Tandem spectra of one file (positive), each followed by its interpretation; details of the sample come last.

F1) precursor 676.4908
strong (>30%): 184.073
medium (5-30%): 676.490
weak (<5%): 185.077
Level 3: PC 28:1 | C36H70NO8P | [M+H]+. Observed at 6.3 min. Energy setting: 23.
Annotated peaks: 184.073 C5H15NO4P+; 676.490 C36H71NO8P+ (precursor)

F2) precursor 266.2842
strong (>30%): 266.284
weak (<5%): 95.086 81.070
Ion formula C18H36N+; adduct and structure open. Observed at 5.9 min. Energy setting: 23.
Annotated peaks: 81.070 C6H9+; 95.086 C7H11+; 266.284 C18H36N+ (precursor)

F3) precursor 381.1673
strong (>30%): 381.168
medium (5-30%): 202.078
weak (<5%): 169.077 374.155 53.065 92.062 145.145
Formula C16H21FN6O4 ([M+H]+), rings plus double bonds: 9. No structure assigned. Observed at 6.3 min. Energy setting: 23.
Annotated peaks: 145.145 C6H17N4+; 169.077 C8H10FN2O+; 202.078 C11H9FN3+; 381.168 C16H22FN6O4+ (precursor)

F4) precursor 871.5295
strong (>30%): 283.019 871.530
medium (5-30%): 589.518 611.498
C44H81NaO13P+; most likely C44H81O13P as [M+Na]+. No structure assigned. Observed at 6.5 min. Energy setting: 23.
Annotated peaks: 283.019 C6H13NaO9P+; 871.530 C44H81NaO13P+ (precursor)

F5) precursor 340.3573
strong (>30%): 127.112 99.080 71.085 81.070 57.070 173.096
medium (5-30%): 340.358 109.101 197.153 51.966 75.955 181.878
Tentative composition C22H46NO+. Observed at 6.4 min. Energy setting: 23.
Annotated peaks: 57.070 C4H9+; 71.085 C5H11+; 81.070 C6H9+; 99.080 C6H11O+; 109.101 C8H13+; 127.112 C8H15O+; 340.358 C22H46NO+ (precursor)

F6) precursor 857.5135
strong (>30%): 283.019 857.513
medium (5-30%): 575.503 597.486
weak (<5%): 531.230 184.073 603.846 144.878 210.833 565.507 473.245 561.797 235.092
C43H79NaO13P+; most likely C43H79O13P as [M+Na]+. No structure assigned. Observed at 6.3 min. Energy setting: 23.
Annotated peaks: 283.019 C6H13NaO9P+; 575.503 C37H67O4+; 857.513 C43H79NaO13P+ (precursor)

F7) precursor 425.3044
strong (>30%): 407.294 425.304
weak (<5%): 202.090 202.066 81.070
Tentative composition C28H41O3+. Observed at 5.7 min. Energy setting: 23.
Annotated peaks: 407.294 C28H39O2+ loss of H2O; 425.304 C28H41O3+ (precursor)

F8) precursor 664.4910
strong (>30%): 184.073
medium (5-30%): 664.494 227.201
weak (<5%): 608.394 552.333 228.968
phosphatidylcholine; PC 27:0; C35H70NO8P; [M+H]+. Only the total of carbons and double bonds is known. Observed at 6.3 min. Energy setting: 23.
Annotated peaks: 184.073 C5H15NO4P+; 227.201 C14H27O2+; 664.494 C35H71NO8P+ (precursor)

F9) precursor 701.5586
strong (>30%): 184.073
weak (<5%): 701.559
Lipid SM 34:2;O2 (C39H77N2O6P, [M+H]+); chains and positions are not fixed. Observed at 6.4 min. Energy setting: 23.
Annotated peaks: 184.073 C5H15NO4P+; 701.559 C39H78N2O6P+ (precursor)

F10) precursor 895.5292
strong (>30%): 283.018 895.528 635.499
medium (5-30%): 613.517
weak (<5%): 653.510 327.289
C46H81NaO13P+; most likely C46H81O13P as [M+Na]+. No structure assigned. Observed at 6.5 min. Energy setting: 23.
Annotated peaks: 283.018 C6H13NaO9P+; 895.528 C46H81NaO13P+ (precursor)

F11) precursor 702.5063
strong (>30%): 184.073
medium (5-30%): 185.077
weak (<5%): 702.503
C38H73NO8P+; most likely C38H72NO8P as [M+H]+. No structure assigned. Likely class: Glycerophospholipids. Observed at 6.5 min. Energy setting: 23.
Annotated peaks: 184.073 C5H15NO4P+; 702.503 C38H73NO8P+ (precursor)

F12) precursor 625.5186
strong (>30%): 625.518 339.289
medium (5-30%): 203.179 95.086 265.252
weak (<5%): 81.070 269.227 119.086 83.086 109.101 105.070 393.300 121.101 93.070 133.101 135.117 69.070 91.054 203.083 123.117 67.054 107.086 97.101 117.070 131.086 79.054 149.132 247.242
Ion formula C41H69O4+; adduct and structure open. Likely class: Glycerolipids. Observed at 6.4 min. Energy setting: 23.
Annotated peaks: 67.054 C5H7+; 69.070 C5H9+; 81.070 C6H9+; 83.086 C6H11+; 91.054 C7H7+; 93.070 C7H9+; 95.086 C7H11+; 105.070 C8H9+; 109.101 C8H13+; 119.086 C9H11+; 121.101 C9H13+; 123.117 C9H15+; 133.101 C10H13+; 135.117 C10H15+; 203.179 C15H23+; 265.252 C18H33O+; 269.227 C20H29+; 339.289 C21H39O3+; 393.300 C24H41O4+; 625.518 C41H69O4+ (precursor)

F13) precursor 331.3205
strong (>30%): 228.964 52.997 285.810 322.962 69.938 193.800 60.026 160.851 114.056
No confident match or formula. Observed at 5.7 min. Energy setting: 23.

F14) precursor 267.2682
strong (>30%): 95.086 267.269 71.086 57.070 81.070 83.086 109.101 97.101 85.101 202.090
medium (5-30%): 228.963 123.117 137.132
Ion formula C18H35O+; adduct and structure open. Observed at 5.7 min. Energy setting: 23.
Annotated peaks: 57.070 C4H9+; 71.086 C5H11+; 81.070 C6H9+; 83.086 C6H11+; 85.101 C6H13+; 95.086 C7H11+; 97.101 C7H13+; 109.101 C8H13+; 123.117 C9H15+; 137.132 C10H17+; 267.269 C18H35O+ (precursor)

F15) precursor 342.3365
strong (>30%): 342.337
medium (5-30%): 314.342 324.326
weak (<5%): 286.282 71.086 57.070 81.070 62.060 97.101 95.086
C21H44NO2+; most likely C21H43NO2 as [M+H]+. No structure assigned. Observed at 5.7 min. Energy setting: 23.
Annotated peaks: 57.070 C4H9+; 62.060 C2H8NO+; 71.086 C5H11+; 81.070 C6H9+; 314.342 C20H44NO+ loss of CO; 324.326 C21H42NO+ loss of H2O; 342.337 C21H44NO2+ (precursor)

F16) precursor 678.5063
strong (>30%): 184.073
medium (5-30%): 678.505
Lipid PC 28:0 (C36H72NO8P, [M+H]+); chains and positions are not fixed. Observed at 6.5 min. Energy setting: 23.
Annotated peaks: 184.073 C5H15NO4P+; 678.505 C36H73NO8P+ (precursor)

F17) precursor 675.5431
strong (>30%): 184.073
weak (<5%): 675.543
C37H76N2O6P+; most likely C37H75N2O6P as [M+H]+. No structure assigned. Observed at 6.3 min. Energy setting: 23.
Annotated peaks: 184.073 C5H15NO4P+; 675.543 C37H76N2O6P+ (precursor)

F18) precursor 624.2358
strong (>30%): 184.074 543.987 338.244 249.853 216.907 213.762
Not annotated. Observed at 5.9 min. Energy setting: 23.

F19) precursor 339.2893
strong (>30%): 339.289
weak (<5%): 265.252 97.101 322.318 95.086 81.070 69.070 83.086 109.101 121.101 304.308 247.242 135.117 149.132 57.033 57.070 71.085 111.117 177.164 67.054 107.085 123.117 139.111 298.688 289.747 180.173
C21H39O3+; most likely C21H40O4 as [M+H-H2O]+. No structure assigned. Observed at 6.4 min. Energy setting: 23.
Annotated peaks: 57.033 C3H5O+; 57.070 C4H9+; 67.054 C5H7+; 69.070 C5H9+; 71.085 C5H11+; 81.070 C6H9+; 83.086 C6H11+; 95.086 C7H11+; 97.101 C7H13+; 107.085 C8H11+; 109.101 C8H13+; 111.117 C8H15+; 121.101 C9H13+; 123.117 C9H15+; 135.117 C10H15+; 139.111 C9H15O+; 149.132 C11H17+; 177.164 C13H21+; 247.242 C18H31+ loss of C3H8O3; 265.252 C18H33O+ loss of C3H6O2; 339.289 C21H39O3+ (precursor)

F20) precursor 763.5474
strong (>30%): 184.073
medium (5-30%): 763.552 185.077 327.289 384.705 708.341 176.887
Unassigned. Observed at 6.6 min. Energy setting: 23.

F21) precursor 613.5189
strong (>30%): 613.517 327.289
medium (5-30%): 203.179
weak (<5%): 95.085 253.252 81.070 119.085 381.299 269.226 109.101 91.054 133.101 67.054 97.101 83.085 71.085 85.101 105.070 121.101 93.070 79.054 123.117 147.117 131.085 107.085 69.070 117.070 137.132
Ion formula C40H69O4+; adduct and structure open. Likely class: Glycerolipids. Observed at 6.5 min. Energy setting: 23.
Annotated peaks: 67.054 C5H7+; 71.085 C5H11+; 81.070 C6H9+; 83.085 C6H11+; 85.101 C6H13+; 91.054 C7H7+; 95.085 C7H11+; 97.101 C7H13+; 109.101 C8H13+; 119.085 C9H11+; 133.101 C10H13+; 203.179 C15H23+; 253.252 C17H33O+; 269.226 C20H29+; 327.289 C20H39O3+; 381.299 C23H41O4+; 613.517 C40H69O4+ (precursor)

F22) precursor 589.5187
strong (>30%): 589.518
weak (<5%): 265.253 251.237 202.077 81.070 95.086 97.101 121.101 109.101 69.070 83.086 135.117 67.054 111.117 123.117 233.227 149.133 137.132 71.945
C38H69O4+; most likely C38H70O5 as [M+H-H2O]+. No structure assigned. Observed at 6.5 min. Energy setting: 23.
Annotated peaks: 67.054 C5H7+; 69.070 C5H9+; 81.070 C6H9+; 83.086 C6H11+; 95.086 C7H11+; 97.101 C7H13+; 109.101 C8H13+; 111.117 C8H15+; 121.101 C9H13+; 123.117 C9H15+; 135.117 C10H15+; 137.132 C10H17+; 149.133 C11H17+; 233.227 C17H29+; 251.237 C17H31O+; 265.253 C18H33O+; 589.518 C38H69O4+ (precursor)

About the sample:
Sample origin: Homo sapiens
Acquired on: Thermo Orbitrap Exploris 240
Material: cultured fibroblast cells
Strain: HFF-hTERT fibroblasts
Treatment: HCMV infection (TB40/E-GFP)
Time: 48 hours post infection
Sample: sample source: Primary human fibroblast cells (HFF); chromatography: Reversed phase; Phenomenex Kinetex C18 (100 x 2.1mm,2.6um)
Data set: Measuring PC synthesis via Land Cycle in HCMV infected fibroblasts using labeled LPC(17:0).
